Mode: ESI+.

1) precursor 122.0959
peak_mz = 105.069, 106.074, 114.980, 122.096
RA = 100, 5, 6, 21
label = C8H9+ loss of NH3, -, -, precursor
Ion formula C8H12N+; adduct and structure open. Retention time: 312 s.

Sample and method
Species named by the depositors: Escherichia coli
Mass spectrometer: maXis 4G
This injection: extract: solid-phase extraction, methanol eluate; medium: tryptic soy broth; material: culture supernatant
Data set: AMG Bloom Attack
Keywords: bacteria, cultures, bloom
